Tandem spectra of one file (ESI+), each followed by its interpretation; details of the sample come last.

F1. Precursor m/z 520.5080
83.0859 8 C6H11+
89.0599 6
90.9768 8
95.0857 6 C7H11+
97.1014 7 C7H13+
121.1012 5 C9H13+
133.0858 7
135.1163 5 C10H15+
182.1539 4 C11H20NO+
199.1805 3
252.2697 8 C17H34N+
264.2682 76 C18H34N+
280.2627 39 C18H34NO+
282.2770 12
316.8675 5
384.8517 6
502.4976 100 C34H64NO+ (H2O lost)
520.5085 91 precursor
Interpretation: Fragments are those of a ceramide. Mass fits Cer 18:1;O2/16:0, C34H67NO3, as [M+H-H2O]+. Observed at 6.1 min. CE 25.

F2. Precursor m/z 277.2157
81.0701 6 C6H9+
90.9770 10
93.0699 5 C7H9+
95.0854 7 C7H11+
107.0854 6 C8H11+
109.1009 6 C8H13+
121.1012 8 C9H13+
123.0799 5 C8H11O+
133.1011 7 C10H13+
135.1167 10 C10H15+
137.0592 7 C8H9O2+
147.1161 6 C11H15+
165.0906 5 C10H13O2+
231.2098 5
241.1932 5
248.9392 8
259.2049 11 C18H27O+ (H2O lost)
277.2156 100 precursor
Interpretation: The ion is C18H29O2+. Estimated probability 1.00. Observed at 6.1 min. CE 25.

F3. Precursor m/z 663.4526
184.0734 5
439.2024 21 C26H32O4P+
495.2646 100 C30H40O4P+
551.3271 77 C34H48O4P+
607.3896 47 C38H56O4P+ (C4H8 lost)
663.4529 13 precursor
Interpretation: Neutral formula C42H63O4P ([M+H]+); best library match Tris(2,4-di-tert-butylphenyl)phosphate, SMILES CC(C)(C)c1ccc(OP(=O)(Oc2ccc(C(C)(C)C)cc2C(C)(C)C)Oc2ccc(C(C)(C)C)cc2C(C)(C)C)c(C(C)(C)C)c1. Class: Organic acids and derivatives > Organic phosphoric acids and derivatives. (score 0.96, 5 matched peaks). Observed at 5.9 min. CE 25.

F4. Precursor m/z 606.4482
86.0967 6 C5H12N+
104.1072 78 C5H14NO+
184.0730 100 C5H15NO4P+
588.4373 15 C32H63NO6P+ (H2O lost)
606.4482 52 precursor
Interpretation: LPC 24:1, C32H64NO7P, [M+H]+; lysophosphatidylcholine by its class-specific fragments. Observed at 6.2 min. CE 25.

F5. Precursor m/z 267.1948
81.0700 18 C6H9+
90.9771 25
95.0857 25 C7H11+
98.9844 28
99.0805 11 C6H11O+
107.0856 10 C8H11+
109.1010 14 C8H13+
119.0856 10 C9H11+
121.1009 11 C9H13+
133.1008 13 C10H13+
137.0592 10 C8H9O2+
189.1636 9 C14H21+ (C2H6O3 lost)
220.9057 19
231.1740 10 C16H23O+ (2 H2O lost)
235.1690 10 C15H23O2+ (CH4O lost)
239.1986 19
249.1846 45 C16H25O2+ (H2O lost)
267.1949 100 precursor
Interpretation: The ion is C16H27O3+. Estimated probability 0.94. Observed at 6.2 min. CE 25.

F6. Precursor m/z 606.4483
86.0968 5 C5H12N+
104.1071 79 C5H14NO+
184.0729 100 C5H15NO4P+
588.4376 16 C32H63NO6P+ (H2O lost)
606.4481 56 precursor
Interpretation: Lipid: LPC 24:1 (C32H64NO7P, [M+H]+). Observed at 6.1 min. CE 25.

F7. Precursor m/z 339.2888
80.9482 6
81.0702 14 C6H9+
82.9453 5
83.0859 14 C6H11+
90.9766 5
95.0860 16 C7H11+
97.1016 15 C7H13+
107.0858 5 C8H11+
109.1016 10 C8H13+
111.1169 6 C8H15+
121.1013 9 C9H13+
123.1169 6 C9H15+
135.1163 11 C10H15+
149.1326 5 C11H17+
279.2314 6 C18H31O2+ (C3H8O lost)
304.3079 8
322.3192 8
339.2889 100 precursor
Interpretation: The ion is C21H39O3+. Likely class: Glycerolipids. Estimated probability 1.00. Observed at 6.0 min. CE 25.

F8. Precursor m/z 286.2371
80.9482 7
81.0701 6 C6H9+
90.9767 6
95.0855 5 C7H11+
97.0648 5 C6H9O+
109.1015 4
121.1011 5 C9H13+
123.1168 4 C9H15+
141.1270 15 C9H17O+
155.1425 11 C10H19O+
205.1946 7 C15H25+ (CH7NO3 lost)
215.1784 10
223.2045 14
226.1805 4 C13H24NO2+ (C3H8O lost)
233.1893 12 C16H25O+ (2 H2O + NH3 lost)
240.9106 5
251.2000 100 C16H27O2+ (H2O + NH3 lost)
269.2105 80 C16H29O3+ (NH3 lost)
Interpretation: Ion C16H32NO3+, likely [M+NH4]+ of C16H28O3; structure open. Estimated probability 0.84. Observed at 6.1 min. CE 25.

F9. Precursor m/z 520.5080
79.0544 4 C6H7+
81.0701 5 C6H9+
83.0858 4 C6H11+
89.0600 6
90.9767 9
95.0855 7 C7H11+
97.1013 6 C7H13+
109.1013 5 C8H13+
121.1010 7 C9H13+
133.0857 7
135.1165 4 C10H15+
252.2683 9 C17H34N+
256.2634 5 C16H34NO+
264.2679 70 C18H34N+
280.2630 33 C18H34NO+
282.2785 11 C18H36NO+
502.4973 100 C34H64NO+ (H2O lost)
520.5085 77 precursor
Interpretation: Lipid: Cer 18:1;O2/16:0 (C34H67NO3, [M+H-H2O]+). Observed at 6.0 min. CE 25.

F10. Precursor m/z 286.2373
80.9483 6
81.0705 5 C6H9+
90.9771 4
95.0857 5 C7H11+
109.1012 5 C8H13+
121.1011 5 C9H13+
135.1163 4
141.1271 17 C9H17O+
155.1427 13 C10H19O+
205.1951 9 C15H25+ (CH7NO3 lost)
215.1787 8 C16H23+ (H9NO3 lost)
220.9063 4
223.2054 12 C15H27O+ (CH5NO2 lost)
226.1803 6 C13H24NO2+ (C3H8O lost)
233.1895 14 C16H25O+ (2 H2O + NH3 lost)
240.9098 5
251.2000 100 C16H27O2+ (H2O + NH3 lost)
269.2106 74 C16H29O3+ (NH3 lost)
Interpretation: Ion C16H32NO3+, likely [M+NH4]+ of C16H28O3; structure open. Estimated probability 0.85. Observed at 6.0 min. CE 25.

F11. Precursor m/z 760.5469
86.0966 3
184.0729 100 C5H15NO4P+
742.5389 5 C41H77NO8P+ (H2O lost)
Interpretation: Ion C41H79NO9P+, likely [M+H]+ of C41H78NO9P; structure open. Likely class: Glycerophospholipids. Estimated probability 0.99. Observed at 5.9 min. CE 25.

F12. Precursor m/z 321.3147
81.0703 12 C6H9+
83.0859 14 C6H11+
90.9768 4
95.0859 15 C7H11+
97.1015 21 C7H13+
109.1014 12 C8H13+
111.1170 10 C8H15+
121.1011 6 C9H13+
123.1164 7 C9H15+
125.1324 4 C9H17+
135.1165 9 C10H15+
137.1318 4 C10H17+
149.1323 6 C11H17+
184.8887 5
213.8627 4
299.0622 6
303.3039 24 C22H39+ (H2O lost)
321.3146 100 precursor
Interpretation: The ion is C22H41O+. Likely class: Fatty Acyls. Estimated probability 1.00. Observed at 6.1 min. CE 25.

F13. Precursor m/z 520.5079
81.0700 6 C6H9+
83.0858 7 C6H11+
89.0599 7
90.9770 11
95.0859 6 C7H11+
97.1014 8 C7H13+
109.1010 4 C8H13+
121.1008 7 C9H13+
133.0858 6
135.1162 7 C10H15+
252.2677 8
264.2677 84
280.2627 39 C18H34NO+
282.2793 12 C18H36NO+
299.0616 6
384.8543 5
502.4971 100 C34H64NO+ (H2O lost)
520.5082 97 precursor
Interpretation: [M+H-H2O]+ of Cer 18:1;O2/16:0, C34H67NO3 (rule-based lipid annotation). Double-bond positions are not determined. Observed at 5.9 min. CE 25.

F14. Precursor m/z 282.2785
81.0703 6 C6H9+
83.0859 10 C6H11+
90.9770 4
95.0858 7 C7H11+
97.1014 11 C7H13+
100.0760 4 C5H10NO+
109.1013 6 C8H13+
111.0804 3 C7H11O+
111.1170 8 C8H15+
114.0914 6 C6H12NO+
121.1013 5 C9H13+
128.1068 4 C7H14NO+
135.1167 7 C10H15+
149.1320 7 C11H17+
163.1477 4
247.2417 20 C18H31+ (H2O + NH3 lost)
265.2522 17 C18H33O+ (NH3 lost)
282.2785 100 precursor
Interpretation: The ion is C18H36NO+. Likely class: Fatty Acyls. Possibly formed in the source. Estimated probability 1.00. Observed at 6.2 min. CE 25.

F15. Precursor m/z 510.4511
85.0288 39 C4H5O2+
90.9772 2
144.1015 2 C7H14NO2+
220.9343 1
297.2045 1
306.8943 2
349.3432 1
451.3767 2
510.4506 100 precursor
Interpretation: Fragments are those of a acylcarnitine. Mass fits CAR 24:1, C31H59NO4, as [M+H]+. The chain is known only by its carbons and double bonds. Observed at 6.0 min. CE 25.

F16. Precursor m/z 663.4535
439.2026 21 C26H32O4P+
495.2651 100 C30H40O4P+
551.3273 76 C34H48O4P+
607.3897 43 C38H56O4P+ (C4H8 lost)
663.4523 12 precursor
Interpretation: Neutral formula C42H63O4P ([M+H]+); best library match Tris(2,4-di-tert-butylphenyl)phosphate, SMILES CC(C)(C)c1ccc(OP(=O)(Oc2ccc(C(C)(C)C)cc2C(C)(C)C)Oc2ccc(C(C)(C)C)cc2C(C)(C)C)c(C(C)(C)C)c1. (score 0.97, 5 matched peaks). Observed at 6.1 min. CE 25.

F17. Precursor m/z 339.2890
80.9481 10
81.0703 11 C6H9+
82.9454 6
83.0860 17 C6H11+
90.9768 7
93.0701 5 C7H9+
95.0860 17 C7H11+
97.1015 12 C7H13+
107.0857 5 C8H11+
109.1012 10 C8H13+
111.1171 6 C8H15+
121.1011 10 C9H13+
123.1168 6 C9H15+
135.1167 10 C10H15+
149.1321 5 C11H17+
304.3071 8
322.3177 11
339.2889 100 precursor
Interpretation: The ion is C21H39O3+. Likely class: Glycerolipids. Estimated probability 0.98. Observed at 5.9 min. CE 25.

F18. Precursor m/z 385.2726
79.0546 30 C6H7+
80.9479 10
81.0703 31 C6H9+
90.9769 20
91.0545 34 C7H7+
93.0702 39 C7H9+
95.0858 26 C7H11+
105.0700 20 C8H9+
107.0857 19 C8H11+
109.1013 11 C8H13+
117.0697 16 C9H9+
119.0857 25 C9H11+
121.1011 16 C9H13+
131.0851 20 C10H11+
133.1008 16 C10H13+
145.1011 11 C11H13+
159.1166 12 C12H15+
385.2726 100 precursor
Interpretation: The ion is C25H37O3+. Estimated probability 1.00. Observed at 5.9 min. CE 25.

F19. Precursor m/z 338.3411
80.9482 6
81.0701 8 C6H9+
83.0859 11 C6H11+
85.1013 5 C6H13+
95.0858 10 C7H11+
97.1014 17 C7H13+
100.0759 5 C5H10NO+
109.1014 7 C8H13+
111.1169 10 C8H15+
114.0908 8 C6H12NO+
121.1010 5 C9H13+
123.1165 5 C9H15+
128.1066 5 C7H14NO+
135.1168 9 C10H15+
149.1323 8 C11H17+
303.3045 19 C22H39+ (H2O + NH3 lost)
321.3147 23 C22H41O+ (NH3 lost)
338.3408 100 precursor
Interpretation: Ion C22H44NO+, likely [M+H]+ of C22H43NO; structure open. Likely class: Fatty Acyls. Estimated probability 0.97. Observed at 6.1 min. CE 25.

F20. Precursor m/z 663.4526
439.2024 16 C26H32O4P+
495.2649 100 C30H40O4P+
551.3273 73 C34H48O4P+
607.3898 41 C38H56O4P+ (C4H8 lost)
663.4543 13 precursor
Interpretation: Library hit: Tris(2,4-di-tert-butylphenyl)phosphate; C42H63O4P; [M+H]+; CC(C)(C)c1ccc(OP(=O)(Oc2ccc(C(C)(C)C)cc2C(C)(C)C)Oc2ccc(C(C)(C)C)cc2C(C)(C)C)c(C(C)(C)C)c1. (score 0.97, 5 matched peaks). Observed at 6.0 min. CE 25.

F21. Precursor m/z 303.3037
81.0703 7 C6H9+
83.0859 3 C6H11+
90.9769 7
93.0700 3 C7H9+
95.0858 9 C7H11+
97.1013 2 C7H13+
107.0858 4 C8H11+
109.1013 6 C8H13+
121.1011 13 C9H13+
123.1168 4 C9H15+
135.1166 17 C10H15+
137.1324 2 C10H17+
149.1323 11 C11H17+
163.1478 6 C12H19+
177.1639 3 C13H21+
191.1791 2 C14H23+
220.9043 2
303.3044 100 precursor
Interpretation: The ion is C22H39+. Possibly formed in the source. Estimated probability 1.00. Observed at 6.2 min. CE 25.

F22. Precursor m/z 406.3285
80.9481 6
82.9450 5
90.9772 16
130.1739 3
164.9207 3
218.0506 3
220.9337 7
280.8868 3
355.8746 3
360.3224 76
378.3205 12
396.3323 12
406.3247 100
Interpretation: No annotation. Observed at 6.1 min. CE 25.

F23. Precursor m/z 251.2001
81.0703 10 C6H9+
93.0701 7 C7H9+
95.0857 9 C7H11+
97.0651 5 C6H9O+
107.0857 7 C8H11+
109.1012 7 C8H13+
113.0963 6 C7H13O+
119.0855 8 C9H11+
121.1012 11 C9H13+
127.1116 9 C8H15O+
133.1009 8 C10H13+
135.0803 11 C9H11O+
135.1165 6 C10H15+
147.1166 6 C11H15+
191.1788 5 C14H23+ (C2H4O2 lost)
215.1791 21 C16H23+ (2 H2O lost)
233.1894 23 C16H25O+ (H2O lost)
251.2000 100 precursor
Interpretation: The ion is C16H27O2+. Estimated probability 1.00. Observed at 6.0 min. CE 25.

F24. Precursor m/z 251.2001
81.0703 9 C6H9+
93.0702 7 C7H9+
95.0857 12 C7H11+
97.0651 5 C6H9O+
107.0857 9 C8H11+
109.1013 9 C8H13+
113.0963 7 C7H13O+
119.0854 8 C9H11+
121.1012 13 C9H13+
127.1113 7 C8H15O+
133.1009 8 C10H13+
135.0803 10 C9H11O+
135.1165 8 C10H15+
141.1271 7 C9H17O+
149.0957 6 C10H13O+
215.1789 20 C16H23+ (2 H2O lost)
233.1895 22 C16H25O+ (H2O lost)
251.2000 100 precursor
Interpretation: The ion is C16H27O2+. Estimated probability 1.00. Observed at 6.1 min. CE 25.

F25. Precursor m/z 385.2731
79.0546 30 C6H7+
81.0703 30 C6H9+
91.0545 31 C7H7+
93.0702 39 C7H9+
95.0858 26 C7H11+
105.0700 22 C8H9+
107.0856 17 C8H11+
109.1014 8 C8H13+
117.0696 14 C9H9+
119.0855 23 C9H11+
121.1011 13 C9H13+
129.0697 9 C10H9+
131.0852 19 C10H11+
133.1011 16 C10H13+
145.1009 15 C11H13+
147.1169 9 C11H15+
159.1165 9 C12H15+
385.2726 100 precursor
Interpretation: The ion is C25H37O3+. Estimated probability 1.00. Observed at 6.0 min. CE 25.

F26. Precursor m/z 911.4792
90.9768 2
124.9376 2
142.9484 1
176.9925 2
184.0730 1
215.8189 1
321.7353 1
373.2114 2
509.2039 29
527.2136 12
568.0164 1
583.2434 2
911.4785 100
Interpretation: Unassigned. Observed at 6.0 min. CE 25.

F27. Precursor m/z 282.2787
81.0703 6 C6H9+
83.0859 9 C6H11+
90.9769 6
95.0858 8 C7H11+
97.1014 11 C7H13+
100.0759 5 C5H10NO+
109.1013 6 C8H13+
111.0805 4 C7H11O+
111.1169 6 C8H15+
114.0913 6 C6H12NO+
121.1011 5 C9H13+
128.1069 4 C7H14NO+
135.1167 7 C10H15+
149.1324 6 C11H17+
163.1479 4
247.2416 19 C18H31+ (H2O + NH3 lost)
265.2520 18 C18H33O+ (NH3 lost)
282.2784 100 precursor
Interpretation: Ion C18H36NO+, likely [M+H]+ of C18H35NO; structure open. Likely class: Fatty Acyls. Estimated probability 0.84. Observed at 6.0 min. CE 25.

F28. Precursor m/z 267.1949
81.0701 14 C6H9+
90.9768 30
95.0858 23 C7H11+
97.0650 10 C6H9O+
98.9845 33
109.0647 11 C7H9O+
109.1010 14 C8H13+
121.1013 12 C9H13+
133.1008 13 C10H13+
147.1164 11 C11H15+
165.1270 12 C11H17O+
220.9053 27
226.8937 11
231.1743 10 C16H23O+ (2 H2O lost)
239.1995 12
244.9035 17
249.1848 48 C16H25O2+ (H2O lost)
267.1951 100 precursor
Interpretation: The ion is C16H27O3+. Estimated probability 0.94. Observed at 6.0 min. CE 25.

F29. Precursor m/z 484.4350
82.9447 2
85.0288 48 C4H5O2+
90.9767 8
101.0598 2
133.1009 2 C10H13+
194.9344 2
200.1528 2
213.8116 6
220.9345 5
280.8918 5
288.9216 7
425.3609 8
484.4350 100 precursor
Interpretation: The ion is C29H58NO4+. Likely class: Fatty Acyls. Estimated probability 0.99. Observed at 5.9 min. CE 25.

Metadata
Organism: Homo sapiens
Instrument: ABI Sciex 6600 TripleTOF
Material: Cultured cells
Strain: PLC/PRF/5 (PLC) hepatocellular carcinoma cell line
Genotype: wild type
Sample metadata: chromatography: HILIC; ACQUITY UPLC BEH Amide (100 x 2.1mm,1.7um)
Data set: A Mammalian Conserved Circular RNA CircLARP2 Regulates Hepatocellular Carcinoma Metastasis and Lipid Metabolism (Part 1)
